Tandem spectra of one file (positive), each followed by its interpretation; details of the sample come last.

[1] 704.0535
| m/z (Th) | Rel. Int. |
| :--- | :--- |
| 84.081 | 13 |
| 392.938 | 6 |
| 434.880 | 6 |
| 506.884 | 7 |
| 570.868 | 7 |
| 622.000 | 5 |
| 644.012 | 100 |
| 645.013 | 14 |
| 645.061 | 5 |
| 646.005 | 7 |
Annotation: Formula only (level 4): C18H20F3N3O23, [M+H]+. Retention 1.2 min.
Peak assignments: 84.081 C5H10N+; 434.880 C4FO23+

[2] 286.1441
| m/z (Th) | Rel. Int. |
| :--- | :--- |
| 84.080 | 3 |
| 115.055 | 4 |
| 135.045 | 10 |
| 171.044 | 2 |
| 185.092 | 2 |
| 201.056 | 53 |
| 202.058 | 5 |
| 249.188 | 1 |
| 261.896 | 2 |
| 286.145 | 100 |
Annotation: Composition C17H20NO3+; not identified further. Likely class: Benzodioxoles. (p = 1.00). Retention 3.9 min.
Peak assignments: 84.080 C5H10N+; 115.055 C9H7+; 135.045 C8H7O2+; 201.056 C12H9O3+ (C5H11N lost); 286.145 precursor

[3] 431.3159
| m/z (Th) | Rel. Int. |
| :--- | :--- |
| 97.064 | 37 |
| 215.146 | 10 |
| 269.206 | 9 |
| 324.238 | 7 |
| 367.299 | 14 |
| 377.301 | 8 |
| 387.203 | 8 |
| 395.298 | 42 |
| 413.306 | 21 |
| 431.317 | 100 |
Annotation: Composition C27H43O4+; not identified further. (p = 0.90). Retention 4.4 min.
Peak assignments: 97.064 C6H9O+; 367.299 C26H39O+ (CH2O2 + H2O lost); 377.301 C24H41O3+ (C3H2O lost); 395.298 C27H39O2+ (2 H2O lost); 413.306 C27H41O3+ (H2O lost); 431.317 precursor

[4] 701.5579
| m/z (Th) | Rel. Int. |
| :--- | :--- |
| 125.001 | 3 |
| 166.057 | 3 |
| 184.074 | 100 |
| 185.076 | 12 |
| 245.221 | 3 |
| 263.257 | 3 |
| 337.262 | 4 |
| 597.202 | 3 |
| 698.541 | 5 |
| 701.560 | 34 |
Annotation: SM 34:2;O2, C39H77N2O6P, [M+H]+; sphingomyelin by its class-specific fragments. Sum composition; the individual chains are not resolved. Retention 5.1 min.

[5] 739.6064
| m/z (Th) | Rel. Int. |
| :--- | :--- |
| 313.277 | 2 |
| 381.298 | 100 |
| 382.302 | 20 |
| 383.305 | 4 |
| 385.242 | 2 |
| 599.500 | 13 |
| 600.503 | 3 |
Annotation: Composition C42H84NaO8+; not identified further. (p = 0.96). Retention 5.6 min.

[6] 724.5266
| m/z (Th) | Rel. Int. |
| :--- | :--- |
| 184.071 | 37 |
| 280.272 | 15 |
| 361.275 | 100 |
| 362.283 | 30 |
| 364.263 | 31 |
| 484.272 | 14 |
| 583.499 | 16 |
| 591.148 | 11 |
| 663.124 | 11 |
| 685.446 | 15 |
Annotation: Composition C41H75NO7P+; not identified further. Likely class: Glycerophospholipids. (p = 0.94). Retention 5.8 min.
Peak assignments: 184.071 C5H15NO4P+; 361.275 C23H37O3+

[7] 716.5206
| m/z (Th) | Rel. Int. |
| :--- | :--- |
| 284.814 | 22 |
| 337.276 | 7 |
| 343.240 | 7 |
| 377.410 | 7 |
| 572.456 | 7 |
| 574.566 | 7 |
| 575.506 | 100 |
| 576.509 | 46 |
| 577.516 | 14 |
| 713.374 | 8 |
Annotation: Composition C39H75NO8P+; not identified further. Likely class: Glycerophospholipids. (p = 0.98). Retention 5.9 min.
Peak assignments: 337.276 C21H37O3+; 575.506 C37H67O4+

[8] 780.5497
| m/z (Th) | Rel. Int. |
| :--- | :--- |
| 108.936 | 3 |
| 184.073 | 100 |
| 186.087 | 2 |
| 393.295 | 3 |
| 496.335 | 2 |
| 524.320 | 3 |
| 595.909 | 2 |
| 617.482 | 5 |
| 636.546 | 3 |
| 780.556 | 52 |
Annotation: Level 3: PC 36:5 | C44H78NO8P | [M+H]+. Retention 5.9 min.
Peak assignments: 184.073 C5H15NO4P+; 780.556 precursor

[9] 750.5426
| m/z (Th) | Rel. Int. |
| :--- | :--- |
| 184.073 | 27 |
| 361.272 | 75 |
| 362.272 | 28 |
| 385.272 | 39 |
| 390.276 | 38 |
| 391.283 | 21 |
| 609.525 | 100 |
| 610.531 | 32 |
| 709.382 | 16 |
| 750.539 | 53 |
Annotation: Composition C43H77NO7P+; not identified further. Likely class: Glycerophospholipids. (p = 0.96). Retention 5.9 min.
Peak assignments: 184.073 C5H15NO4P+; 361.272 C23H37O3+; 391.283 C24H39O4+; 609.525 C41H69O3+; 610.531 C37H73NO3P+; 750.539 precursor

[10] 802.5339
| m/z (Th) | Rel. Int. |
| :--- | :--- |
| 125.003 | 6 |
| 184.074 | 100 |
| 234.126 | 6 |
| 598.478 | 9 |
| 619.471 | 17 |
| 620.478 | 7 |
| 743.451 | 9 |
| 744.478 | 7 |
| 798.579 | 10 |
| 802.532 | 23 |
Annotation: Composition C44H78NNaO8P+; not identified further. This ion alone may not settle the call. (p = 0.98). Retention 5.9 min.

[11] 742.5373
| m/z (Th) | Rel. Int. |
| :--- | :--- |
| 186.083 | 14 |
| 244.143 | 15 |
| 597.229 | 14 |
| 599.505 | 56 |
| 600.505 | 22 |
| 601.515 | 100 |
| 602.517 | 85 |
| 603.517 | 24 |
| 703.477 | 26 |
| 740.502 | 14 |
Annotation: Composition C41H77NO8P+; not identified further. Likely class: Glycerophospholipids. (p = 0.98). Retention 6.0 min.
Peak assignments: 599.505 C39H67O4+; 602.517 C38H68NO4+

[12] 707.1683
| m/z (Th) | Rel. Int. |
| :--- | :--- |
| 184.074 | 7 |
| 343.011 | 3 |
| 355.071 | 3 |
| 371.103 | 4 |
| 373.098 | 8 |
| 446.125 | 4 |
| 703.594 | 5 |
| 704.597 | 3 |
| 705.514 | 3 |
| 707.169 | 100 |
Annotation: No annotation. Retention 6.0 min.

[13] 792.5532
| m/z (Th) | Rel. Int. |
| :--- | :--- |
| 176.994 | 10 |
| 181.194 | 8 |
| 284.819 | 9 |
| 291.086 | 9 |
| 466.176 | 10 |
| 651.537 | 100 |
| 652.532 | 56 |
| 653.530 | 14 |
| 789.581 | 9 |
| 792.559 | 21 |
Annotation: Composition C45H79NO8P+; not identified further. (p = 0.96). Retention 6.2 min.
Peak assignments: 176.994 C5H6O5P+; 181.194 C13H25+; 651.537 C43H71O4+; 792.559 precursor

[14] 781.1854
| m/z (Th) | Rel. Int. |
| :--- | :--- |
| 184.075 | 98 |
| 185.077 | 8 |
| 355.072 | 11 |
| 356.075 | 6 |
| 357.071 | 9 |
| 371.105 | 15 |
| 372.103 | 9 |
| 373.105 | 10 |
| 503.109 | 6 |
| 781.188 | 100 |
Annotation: Unknown. Retention 6.4 min.

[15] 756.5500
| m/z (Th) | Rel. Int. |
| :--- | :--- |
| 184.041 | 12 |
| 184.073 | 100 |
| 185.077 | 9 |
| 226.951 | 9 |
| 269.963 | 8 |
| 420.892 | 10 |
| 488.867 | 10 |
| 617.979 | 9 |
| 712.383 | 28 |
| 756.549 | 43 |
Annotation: Lipid: PC 34:3 (C42H78NO8P, [M+H]+). Retention 7.5 min.
Peak assignments: 184.041 C11H6NO2+; 184.073 C5H15NO4P+; 756.549 precursor

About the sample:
Species: Homo sapiens
Acquired on: maXis
Preparation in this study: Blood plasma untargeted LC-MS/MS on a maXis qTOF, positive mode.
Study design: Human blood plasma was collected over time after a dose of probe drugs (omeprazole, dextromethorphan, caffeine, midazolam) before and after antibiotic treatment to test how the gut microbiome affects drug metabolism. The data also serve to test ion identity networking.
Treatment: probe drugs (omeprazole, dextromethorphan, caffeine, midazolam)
Time: 240 min after dosing
Material: blood plasma
Clinical group: after antibiotics
Method: LC-MS/MS positive mode maXis
Title: INN - Drug Metabolism Blood
